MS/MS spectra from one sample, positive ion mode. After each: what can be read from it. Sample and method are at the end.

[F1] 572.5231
strong (>30%): 537.4868 [C34H65O4+ (loss of H2O + NH3)] 313.2740 [C19H37O3+] 299.2578 [C18H35O3+] 572.5242 [precursor]
medium (5-30%): 327.2882 [C20H39O3+] 285.2418 [C17H33O3+] 555.4974 [C34H67O5+ (loss of NH3)]
Result: DG 31:0, C34H66O5, [M+NH4]+; diacylglycerol by its class-specific fragments. It comes off at 453 s.

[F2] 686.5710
strong (>30%): 339.2896 [C21H39O3+] 686.5721 [precursor]
medium (5-30%): 669.5435 [C43H73O5+ (loss of NH3)] 651.5321 [C43H71O4+ (loss of H2O + NH3)] 387.2890 [C25H39O3+] 313.2520 [C22H33O+] 295.2428 [C22H31+] 363.2892 [C23H39O3+]
weak (<5%): 365.3055 271.2410
Result: DG 40:6, C43H72O5, [M+NH4]+; diacylglycerol by its class-specific fragments. It comes off at 471 s.

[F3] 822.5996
strong (>30%): 681.5814 [C45H77O4+ (loss of C2H8NO4P)] 822.6023 [precursor]
medium (5-30%): 395.3520 [C25H47O3+]
Result: Composition C47H85NO8P+; not identified further. Likely class: Glycerophospholipids. (p = 0.99). It comes off at 454 s.

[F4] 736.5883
strong (>30%): 391.3218 [C25H43O3+] 719.5659
medium (5-30%): 385.2727 [C25H37O3+] 701.5458 [C47H73O4+ (loss of H2O + NH3)] 701.5692 311.2385 [C22H31O+] 184.0737 427.3218 [C28H43O3+] 387.0077 465.3666 74.0965 [C4H12N+] 293.2299
weak (<5%): 133.1037 437.3188 413.3098 719.4746 427.3451 293.2100 627.5280 171.1150 317.2803 269.2293 199.1485 241.1619 215.1781 317.3054 121.0965 118.0863 149.0963 393.3209 393.3475 213.1549 363.2980 201.1664
Result: Fragments are those of a diacylglycerol. Mass fits DG 22:3_22:6, C47H74O5, as [M+NH4]+. Chain lengths come from the fragments; sn-positions and double-bond positions are open. It comes off at 471 s.

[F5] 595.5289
strong (>30%): 577.5201 [C37H69O4+ (loss of H2O)] 313.2739 [C19H37O3+] 339.2896 [C21H39O3+] 595.5301 [precursor]
medium (5-30%): 265.2664 264.2686
weak (<5%): 559.5634 239.2379
Result: Tentative composition C37H71O5+. It comes off at 476 s.

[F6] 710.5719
strong (>30%): 710.5732 [precursor] 365.3054 [C23H41O3+]
medium (5-30%): 693.5452 [C45H73O5+ (loss of NH3)] 675.5364 [C45H71O4+ (loss of H2O + NH3)] 385.2715 [C25H37O3+] 387.2918 [C28H37N+•] 363.2920 [C26H37N+•] 311.2359 [C22H31O+]
weak (<5%): 293.2290 665.4758 642.5175 159.1204 339.2928 161.1354 227.1806 145.1015 609.3978 665.4546 313.2440 273.2493 197.1346 121.1052 223.1428 295.2495 269.2153 675.5945 311.2654 131.0864 251.1739 552.3298 171.1159 367.2670 295.2307 495.2562 367.3209
Result: diacylglycerol; DG 42:8; C45H72O5; [M+NH4]+. It comes off at 463 s.

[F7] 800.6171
strong (>30%): 659.5959 [C43H79O4+ (loss of C2H8NO4P)] 184.0728 [C5H15NO4P+]
Result: Composition C45H87NO8P+; not identified further. Likely class: Glycerophospholipids. (p = 1.00). It comes off at 477 s.

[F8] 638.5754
strong (>30%): 638.5681 [precursor]
medium (5-30%): 603.5308 [C39H71O4+ (loss of H2O + NH3)] 339.2874 [C21H39O3+] 340.2937 338.2750 341.2930 621.3089
weak (<5%): 337.2757 [C24H35N+•] 621.5315 621.5522 315.2762 549.5391 366.3046 621.3339 620.6030 313.2590 509.2018 312.2620 311.2720 602.5334 365.3014 338.2969 314.2751 314.2922 313.2804 621.5126
Result: Formula only (level 4): ion C39H76NO5+; adduct uncertain. It comes off at 456 s.

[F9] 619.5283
strong (>30%): 619.5281 [precursor] 313.2737 [C19H37O3+] 601.5161 [C39H69O4+ (loss of H2O)]
medium (5-30%): 289.2527 [C20H33O+] 363.2906 [C23H39O3+] 271.2409 [C20H31+]
weak (<5%): 205.1941 [C15H25+] 339.2901 261.2568 341.3055 135.1171 527.4836 191.1801
Result: C39H71O5+; most likely C39H70O5 as [M+H]+. No structure assigned. Likely class: Glycerolipids. (p = 0.99). It comes off at 473 s.

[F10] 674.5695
strong (>30%): 674.5713 [precursor] 339.2877 [C21H39O3+]
medium (5-30%): 657.5433 [C42H73O5+ (loss of NH3)] 639.5363 [C42H71O4+ (loss of H2O + NH3)] 375.2886 [C24H39O3+] 327.2892 [C20H39O3+] 301.2514 [C21H33O+]
weak (<5%): 353.3057 [C22H41O3+] 283.2410 [C21H31+] 351.2856 325.2738 [C20H37O3+] 341.3060 387.2866 656.6132 313.2520 365.3019
Result: Head-group and chain ions give diacylglycerol: DG 18:1_21:4, C42H72O5, [M+NH4]+. It comes off at 477 s.

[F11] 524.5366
strong (>30%): 524.5370 [precursor] 268.2991 [C18H38N+]
medium (5-30%): 506.5299 [C34H68NO+ (loss of H2O)] 256.2654 286.3091 [C18H40NO+]
weak (<5%): 223.1734 522.8798 240.2657
Result: C34H70NO2+; most likely C34H69NO2 as [M+H]+. No structure assigned. (p = 0.99). It comes off at 450 s.
Ranked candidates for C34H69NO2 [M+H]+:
- N-[(2S,3R)-3-hydroxyoctadecan-2-yl]hexadecanamide, CCCCCCCCCCCCCCCC(=O)NC(C)C(O)CCCCCCCCCCCCCCC: 0.30
- not listed: 0.70

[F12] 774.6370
strong (>30%): 774.6342 [precursor]
medium (5-30%): 184.0731 [C5H15NO4P+] 633.5742
weak (<5%): 632.5651 631.5723
Result: Lipid PC O-36:1 (C44H88NO7P, [M+H]+); chains and positions are not fixed. (p = 1.00). It comes off at 457 s.

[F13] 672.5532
strong (>30%): 672.5548 [precursor] 327.2898 [C20H39O3+]
medium (5-30%): 655.5292 [C42H71O5+ (loss of NH3)] 385.2754 [C25H37O3+] 311.2372 [C22H31O+] 637.5137 293.2253 [C22H29+] 325.2797
weak (<5%): 637.5390 363.2907 [C23H39O3+] 495.2704 171.1156 271.2636 349.2797 283.2394 201.1642 129.0513 227.1829 363.3024
Result: Head-group and chain ions give diacylglycerol: DG 17:0_22:6, C42H70O5, [M+NH4]+. It comes off at 458 s.

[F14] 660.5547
strong (>30%): 660.5553 [precursor] 313.2727 [C19H37O3+] 643.5281 [C41H71O5+ (loss of NH3)] 625.5176 [C41H69O4+ (loss of H2O + NH3)]
medium (5-30%): 339.2893 [C21H39O3+] 341.3045 [C21H41O3+] 337.2740 [C21H37O3+] 387.2876 [C25H39O3+] 295.2418 [C22H31+] 363.2895 [C23H39O3+]
weak (<5%): 361.2732 [C23H37O3+] 287.2348 311.2579 [C19H35O3+] 359.2589 [C23H35O3+] 285.2212 269.2263 271.2423 267.2103 391.3220 551.4778 229.1949
Result: diacylglycerol; DG 38:5; C41H70O5; [M+NH4]+. It comes off at 466 s.

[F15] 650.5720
strong (>30%): 615.5331 [C40H71O4+ (loss of H2O + NH3)] 650.5702 [precursor] 339.2896 [C21H39O3+] 351.2890 [C22H39O3+]
medium (5-30%): 633.5439 [C40H73O5+ (loss of NH3)] 325.2725 [C20H37O3+] 365.3044 [C23H41O3+]
weak (<5%): 353.3051 337.2726 277.2513 327.2863 299.2571
Result: Lipid: DG 18:1_19:2 (C40H72O5, [M+NH4]+). It comes off at 477 s.

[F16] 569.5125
strong (>30%): 551.5030 [C35H67O4+ (loss of H2O)] 313.2737 [C19H37O3+]
medium (5-30%): 569.5143 [precursor]
weak (<5%): 239.2397
Result: Tentative composition C35H69O5+. It comes off at 473 s.

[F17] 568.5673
strong (>30%): 568.5689 [precursor] 550.5554 [C36H72NO2+ (loss of H2O)]
medium (5-30%): 284.2950 [C18H38NO+] 266.2837 [C18H36N+]
weak (<5%): 532.5444 [C36H70NO+ (loss of 2 H2O)] 256.2624 312.3240
Result: Cer 36:0;O2, C36H73NO3, [M+H]+ (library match). It comes off at 458 s.

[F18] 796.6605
strong (>30%): 778.6568 [C47H88NO7+ (loss of H2O)] 616.6001 [C41H78NO2+ (loss of C6H12O6)] 655.5597
medium (5-30%): 250.2532 [C17H32N+] 598.5948 [C41H76NO+ (loss of C6H14O7)] 634.6080
weak (<5%): 184.0755 264.2740 737.5466 268.2615 600.5985
Result: C47H90NO8+; most likely C47H89NO8 as [M+H]+. No structure assigned. Likely class: Sphingolipids. (p = 0.98). It comes off at 461 s.

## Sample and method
Method: positive mode QTOF lipidomics
Run type: pooled QC
Project: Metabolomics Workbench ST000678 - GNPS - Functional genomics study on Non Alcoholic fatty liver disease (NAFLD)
